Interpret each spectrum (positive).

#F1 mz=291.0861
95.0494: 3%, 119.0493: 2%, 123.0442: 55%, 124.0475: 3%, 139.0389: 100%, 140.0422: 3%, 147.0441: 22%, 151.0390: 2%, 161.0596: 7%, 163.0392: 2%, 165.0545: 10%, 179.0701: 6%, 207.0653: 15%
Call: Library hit: epicatechin; C15H14O6; [M+H]+; c1c(C2Oc3cc(O)cc(O)c3CC2O)ccc(O)c1O. Could also be 3`,4,4`,5,7-Pentahydroxyflavan (Oc1cc(O)c2c(c1)OC(c1ccc(O)c(O)c1)CC2O). Retention time: 1.4 min.

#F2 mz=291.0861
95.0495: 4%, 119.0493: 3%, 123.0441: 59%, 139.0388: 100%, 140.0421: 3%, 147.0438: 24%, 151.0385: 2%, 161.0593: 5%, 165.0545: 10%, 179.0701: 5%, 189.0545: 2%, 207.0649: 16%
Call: Putatively epicatechin (C15H14O6, [M+H]+): Oc1cc(O)c2c(c1)OC(c1ccc(O)c(O)c1)C(O)C2 Alternative with the same formula: 3`,4,4`,5,7-Pentahydroxyflavan (Oc1cc(O)c2c(c1)OC(c1ccc(O)c(O)c1)CC2O). Retention time: 1.6 min.

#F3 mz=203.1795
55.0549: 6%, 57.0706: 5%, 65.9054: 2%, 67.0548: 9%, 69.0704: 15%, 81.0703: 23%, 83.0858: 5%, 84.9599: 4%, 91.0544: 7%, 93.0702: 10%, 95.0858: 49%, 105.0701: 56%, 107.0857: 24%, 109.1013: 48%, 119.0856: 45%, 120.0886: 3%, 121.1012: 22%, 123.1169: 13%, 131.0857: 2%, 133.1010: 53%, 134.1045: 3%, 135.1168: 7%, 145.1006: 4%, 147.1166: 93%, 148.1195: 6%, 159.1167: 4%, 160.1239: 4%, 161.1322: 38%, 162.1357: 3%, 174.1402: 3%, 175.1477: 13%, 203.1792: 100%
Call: Not annotated. Retention time: 3.3 min.

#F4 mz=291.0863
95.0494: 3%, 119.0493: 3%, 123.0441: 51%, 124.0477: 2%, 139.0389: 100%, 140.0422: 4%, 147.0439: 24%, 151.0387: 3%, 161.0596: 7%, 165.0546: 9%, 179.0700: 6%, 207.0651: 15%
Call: [M+H]+ of epicatechin (C15H14O6); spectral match. Oc1cc(O)c2c(c1)OC(c1ccc(O)c(O)c1)C(O)C2 The spectrum does not separate it from 3`,4,4`,5,7-Pentahydroxyflavan (Oc1cc(O)c2c(c1)OC(c1ccc(O)c(O)c1)CC2O). Compound class: Flavonoids. Retention time: 1.5 min.

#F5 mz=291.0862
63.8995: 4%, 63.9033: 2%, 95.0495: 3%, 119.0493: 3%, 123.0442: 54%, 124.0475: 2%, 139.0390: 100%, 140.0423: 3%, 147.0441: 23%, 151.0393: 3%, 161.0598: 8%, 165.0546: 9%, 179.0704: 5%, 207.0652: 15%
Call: C15H14O6, seen as [M+H]+. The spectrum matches epicatechin, Oc1cc(O)c2c(c1)OC(c1ccc(O)c(O)c1)C(O)C2 (MSI level 2). The spectrum does not separate it from 3`,4,4`,5,7-Pentahydroxyflavan (Oc1cc(O)c2c(c1)OC(c1ccc(O)c(O)c1)CC2O). Retention time: 1.5 min.

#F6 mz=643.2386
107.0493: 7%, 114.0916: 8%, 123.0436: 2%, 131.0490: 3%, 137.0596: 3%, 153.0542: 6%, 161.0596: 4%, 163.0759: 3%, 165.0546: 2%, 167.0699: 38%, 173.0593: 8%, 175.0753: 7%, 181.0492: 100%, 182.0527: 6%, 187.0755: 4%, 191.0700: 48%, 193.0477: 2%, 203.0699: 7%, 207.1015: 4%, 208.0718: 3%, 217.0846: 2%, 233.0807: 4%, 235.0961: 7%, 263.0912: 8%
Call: Level 3: C33H38O13 | [M+H]+ | HDPP-syringaresinol or isomer | COc1cc(C(=O)C(CO)Oc2c(OC)cc(C3OCC4C(c5cc(OC)c(O)c(OC)c5)OCC34)cc2OC)cc(OC)c1O. Retention time: 3.4 min.

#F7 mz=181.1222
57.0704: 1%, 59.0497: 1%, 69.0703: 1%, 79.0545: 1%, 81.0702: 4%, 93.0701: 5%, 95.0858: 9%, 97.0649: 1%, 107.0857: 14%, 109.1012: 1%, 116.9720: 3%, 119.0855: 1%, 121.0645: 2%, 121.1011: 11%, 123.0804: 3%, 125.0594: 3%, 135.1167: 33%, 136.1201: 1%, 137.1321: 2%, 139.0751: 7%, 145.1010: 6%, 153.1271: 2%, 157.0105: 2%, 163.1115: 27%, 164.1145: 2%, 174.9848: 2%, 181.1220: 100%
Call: [M+H]+ of Dihydroactinidiolide (C11H16O2); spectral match. CC1(C)CCCC2(C)OC(=O)C=C12. Retention time: 3.7 min.

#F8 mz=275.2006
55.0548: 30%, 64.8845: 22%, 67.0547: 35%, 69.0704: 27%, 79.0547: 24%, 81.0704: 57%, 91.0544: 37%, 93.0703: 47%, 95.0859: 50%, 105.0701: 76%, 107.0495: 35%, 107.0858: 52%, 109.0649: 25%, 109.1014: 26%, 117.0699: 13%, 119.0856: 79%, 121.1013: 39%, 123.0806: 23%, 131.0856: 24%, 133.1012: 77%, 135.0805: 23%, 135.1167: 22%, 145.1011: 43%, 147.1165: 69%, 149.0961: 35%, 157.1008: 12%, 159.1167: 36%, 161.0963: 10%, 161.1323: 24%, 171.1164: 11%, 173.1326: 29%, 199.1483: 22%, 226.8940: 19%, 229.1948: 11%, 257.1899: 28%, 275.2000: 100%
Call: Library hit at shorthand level: FA 18:4;O | C18H28O3 | [M+H-H2O]+. Belongs to fatty acid. Retention time: 4.4 min.

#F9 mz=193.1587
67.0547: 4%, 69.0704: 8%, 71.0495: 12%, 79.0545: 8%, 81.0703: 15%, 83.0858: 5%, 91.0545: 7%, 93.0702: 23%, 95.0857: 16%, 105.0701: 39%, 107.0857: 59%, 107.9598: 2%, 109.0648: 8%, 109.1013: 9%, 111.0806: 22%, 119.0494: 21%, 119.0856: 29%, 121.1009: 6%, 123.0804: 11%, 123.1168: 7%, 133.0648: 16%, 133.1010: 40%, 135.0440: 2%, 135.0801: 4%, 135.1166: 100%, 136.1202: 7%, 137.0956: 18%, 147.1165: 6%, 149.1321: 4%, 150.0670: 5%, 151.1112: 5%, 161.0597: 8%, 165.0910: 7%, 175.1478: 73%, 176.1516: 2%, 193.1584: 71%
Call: Unassigned. Retention time: 3.8 min.

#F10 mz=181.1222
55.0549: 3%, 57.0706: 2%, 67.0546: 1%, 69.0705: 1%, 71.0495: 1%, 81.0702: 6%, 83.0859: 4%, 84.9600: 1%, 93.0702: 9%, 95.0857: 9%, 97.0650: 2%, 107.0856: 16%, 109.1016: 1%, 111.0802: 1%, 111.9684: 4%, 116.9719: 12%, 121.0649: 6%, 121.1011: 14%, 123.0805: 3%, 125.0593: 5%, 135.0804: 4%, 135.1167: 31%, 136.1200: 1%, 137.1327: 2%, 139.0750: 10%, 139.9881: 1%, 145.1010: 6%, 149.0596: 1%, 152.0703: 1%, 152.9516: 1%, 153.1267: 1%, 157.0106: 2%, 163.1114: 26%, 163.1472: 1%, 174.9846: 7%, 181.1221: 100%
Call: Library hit: Dihydroactinidiolide; C11H16O2; [M+H]+; CC1(C)CCCC2(C)OC(=O)C=C12. Belongs to Organoheterocyclic compounds / Benzofurans. Retention time: 3.8 min.

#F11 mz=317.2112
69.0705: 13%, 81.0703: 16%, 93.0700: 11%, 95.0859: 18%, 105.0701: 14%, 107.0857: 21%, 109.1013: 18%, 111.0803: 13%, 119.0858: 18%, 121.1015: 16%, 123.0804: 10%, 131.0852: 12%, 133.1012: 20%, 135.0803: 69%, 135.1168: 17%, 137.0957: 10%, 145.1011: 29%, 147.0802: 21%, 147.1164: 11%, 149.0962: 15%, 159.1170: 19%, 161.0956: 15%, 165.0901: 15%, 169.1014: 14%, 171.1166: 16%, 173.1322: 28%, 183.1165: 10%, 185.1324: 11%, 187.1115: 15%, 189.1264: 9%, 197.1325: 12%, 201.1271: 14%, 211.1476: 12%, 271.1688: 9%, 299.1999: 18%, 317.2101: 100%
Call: Formula C20H28O3, ion [M+H]+. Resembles 3,8,12,16-tetramethyl-7,18-dioxatricyclo[13.3.0.06,8]octadeca-2,11,15-trien-17-one (CC1=CCCC2(C)OC2CCC(C)=CC2OC(=O)C(C)=C2CC1) but not peak for peak; possibly an isomer. Could also be 7-ethenyl-1,4a,7-trimethyl-6-oxo-2,3,4,8,8a,9,10,10a-octahydrophenanthrene-1-carboxylic acid (C=CC1(C)CC2CCC3C(C)(C(=O)O)CCCC3(C)C2=CC1=O). Belongs to Phenylpropanoids and polyketides / Macrolides and analogues. Retention time: 4.2 min.

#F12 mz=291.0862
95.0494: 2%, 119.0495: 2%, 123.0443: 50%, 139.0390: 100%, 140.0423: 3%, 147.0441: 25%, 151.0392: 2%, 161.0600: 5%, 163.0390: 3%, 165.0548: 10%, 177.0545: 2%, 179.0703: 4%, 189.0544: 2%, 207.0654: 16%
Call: [M+H]+ of epicatechin (C15H14O6); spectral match. c1(O)cc(O)cc2c1CC(O)C(c1ccc(O)c(O)c1)O2 The isomer 3`,4,4`,5,7-Pentahydroxyflavan (Oc1cc(O)c2c(c1)OC(c1ccc(O)c(O)c1)CC2O) fits about as well. Compound class: Phenylpropanoids and polyketides / Flavonoids. Retention time: 1.4 min.

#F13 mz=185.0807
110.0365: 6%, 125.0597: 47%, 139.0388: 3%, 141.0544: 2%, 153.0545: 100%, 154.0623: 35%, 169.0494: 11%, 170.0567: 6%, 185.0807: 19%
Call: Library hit: 3,4,5-Trimethoxyphenol; C9H12O4; [M+H]+; COc1cc(O)cc(OC)c1OC. Retention time: 1.9 min.

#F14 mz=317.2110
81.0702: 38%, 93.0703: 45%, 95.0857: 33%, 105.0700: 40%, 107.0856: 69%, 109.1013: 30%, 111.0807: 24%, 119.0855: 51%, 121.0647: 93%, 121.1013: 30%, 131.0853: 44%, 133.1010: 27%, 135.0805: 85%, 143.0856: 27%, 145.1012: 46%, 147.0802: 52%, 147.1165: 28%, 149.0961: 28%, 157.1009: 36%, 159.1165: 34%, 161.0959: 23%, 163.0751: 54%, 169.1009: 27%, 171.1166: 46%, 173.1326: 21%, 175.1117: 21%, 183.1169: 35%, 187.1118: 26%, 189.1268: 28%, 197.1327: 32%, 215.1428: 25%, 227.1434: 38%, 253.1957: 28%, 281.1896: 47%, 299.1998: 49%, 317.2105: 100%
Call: Ion C20H29O3+; neutral C20H28O3, RDBE 7; structure open. Retention time: 4.1 min.

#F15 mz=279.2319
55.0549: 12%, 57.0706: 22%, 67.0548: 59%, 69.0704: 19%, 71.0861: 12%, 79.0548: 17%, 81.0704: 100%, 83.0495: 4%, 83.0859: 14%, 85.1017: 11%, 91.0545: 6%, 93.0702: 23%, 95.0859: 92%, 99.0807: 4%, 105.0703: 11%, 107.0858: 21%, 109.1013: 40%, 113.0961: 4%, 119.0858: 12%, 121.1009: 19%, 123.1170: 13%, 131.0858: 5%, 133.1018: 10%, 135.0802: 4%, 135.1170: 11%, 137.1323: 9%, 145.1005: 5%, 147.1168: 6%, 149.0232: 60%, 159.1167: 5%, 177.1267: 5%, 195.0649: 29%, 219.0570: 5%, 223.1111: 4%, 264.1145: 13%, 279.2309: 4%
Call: FA 18:2;O, C18H32O3, [M+H-H2O]+ (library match). The places of the oxygens and of any double bond are not determined. Retention time: 4.9 min.

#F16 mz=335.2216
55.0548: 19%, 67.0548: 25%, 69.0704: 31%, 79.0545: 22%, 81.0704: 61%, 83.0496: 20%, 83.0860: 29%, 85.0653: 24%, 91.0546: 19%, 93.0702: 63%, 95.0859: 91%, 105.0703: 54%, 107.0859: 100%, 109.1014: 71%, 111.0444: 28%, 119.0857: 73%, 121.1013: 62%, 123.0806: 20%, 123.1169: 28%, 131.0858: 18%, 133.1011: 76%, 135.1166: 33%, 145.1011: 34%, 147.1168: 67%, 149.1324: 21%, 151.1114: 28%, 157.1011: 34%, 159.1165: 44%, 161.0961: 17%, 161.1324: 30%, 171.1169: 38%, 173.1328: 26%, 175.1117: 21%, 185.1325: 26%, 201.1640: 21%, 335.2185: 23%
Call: [M+H]+ of C20H30O4. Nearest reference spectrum 7-hydroxy-1,4a-dimethyl-9-oxo-7-propan-2-yl-2,3,4,4b,5,6,10,10a-octahydrophenanthrene-1-carboxylic acid, CC(C)C1(O)C=C2C(=O)CC3C(C)(C(=O)O)CCCC3(C)C2CC1; the fit is partial, so an isomer is as likely. Ambiguous: 14-deoxyandrographolide (C=C1CCC2C(C)(CO)C(O)CCC2(C)C1CCC1=CCOC1=O) fits too. Belongs to Lipids and lipid-like molecules / Prenol lipids. Retention time: 3.7 min.

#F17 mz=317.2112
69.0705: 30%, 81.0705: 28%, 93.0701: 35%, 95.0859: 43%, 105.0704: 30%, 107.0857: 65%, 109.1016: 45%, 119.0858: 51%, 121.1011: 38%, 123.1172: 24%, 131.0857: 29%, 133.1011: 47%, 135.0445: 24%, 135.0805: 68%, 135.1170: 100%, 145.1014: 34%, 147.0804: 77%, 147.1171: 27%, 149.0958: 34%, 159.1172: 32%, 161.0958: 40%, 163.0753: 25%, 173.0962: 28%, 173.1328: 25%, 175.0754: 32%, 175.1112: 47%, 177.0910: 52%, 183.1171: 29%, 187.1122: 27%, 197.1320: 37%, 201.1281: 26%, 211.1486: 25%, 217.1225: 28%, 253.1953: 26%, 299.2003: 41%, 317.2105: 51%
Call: C20H28O3, [M+H]+: 7-ethenyl-1,4a,7-trimethyl-6-oxo-2,3,4,8,8a,9,10,10a-octahydrophenanthrene-1-carboxylic acid or an isomer (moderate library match). C12(C)CCCC(C)(C(=O)O)C1CCC1CC(C)(C=C)C(=O)C=C12 Alternative with the same formula: 3,8,12,16-tetramethyl-7,18-dioxatricyclo[13.3.0.06,8]octadeca-2,11,15-trien-17-one (CC1=CCCC2(C)OC2CCC(C)=CC2OC(=O)C(C)=C2CC1). Belongs to Lipids and lipid-like molecules / Prenol lipids. Retention time: 4.3 min.

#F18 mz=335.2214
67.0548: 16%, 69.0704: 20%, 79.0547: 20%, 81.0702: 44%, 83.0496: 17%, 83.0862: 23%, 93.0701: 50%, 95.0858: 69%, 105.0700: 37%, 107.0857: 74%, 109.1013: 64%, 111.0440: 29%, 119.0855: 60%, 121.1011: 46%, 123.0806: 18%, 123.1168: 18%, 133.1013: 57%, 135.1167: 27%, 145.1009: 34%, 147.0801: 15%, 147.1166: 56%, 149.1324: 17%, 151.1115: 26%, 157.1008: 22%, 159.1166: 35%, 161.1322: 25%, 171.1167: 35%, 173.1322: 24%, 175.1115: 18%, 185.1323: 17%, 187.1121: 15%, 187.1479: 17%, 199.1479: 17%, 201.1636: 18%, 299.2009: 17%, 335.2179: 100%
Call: Level 3: C20H30O4 | [M+H]+ | 7-hydroxy-1,4a-dimethyl-9-oxo-7-propan-2-yl-2,3,4,4b,5,6,10,10a-octahydrophenanthrene-1-carboxylic acid or isomer | C1=C2C(=O)CC3C(C)(C(=O)O)CCCC3(C)C2CCC1(O)C(C)C. Retention time: 3.7 min.

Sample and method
Species: Euphorbiaceae
Mass spectrometer: Q-Exactive Plus
Preparation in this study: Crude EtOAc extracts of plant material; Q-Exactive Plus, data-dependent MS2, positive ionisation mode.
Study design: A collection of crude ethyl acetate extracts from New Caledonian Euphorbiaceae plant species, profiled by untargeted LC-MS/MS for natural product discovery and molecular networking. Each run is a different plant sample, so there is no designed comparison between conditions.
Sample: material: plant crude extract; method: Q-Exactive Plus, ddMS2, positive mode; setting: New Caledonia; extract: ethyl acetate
Title: New Caledonian Euphorbiaceae part1
Keywords: euphorbiaceae, new-caledonia
Accession: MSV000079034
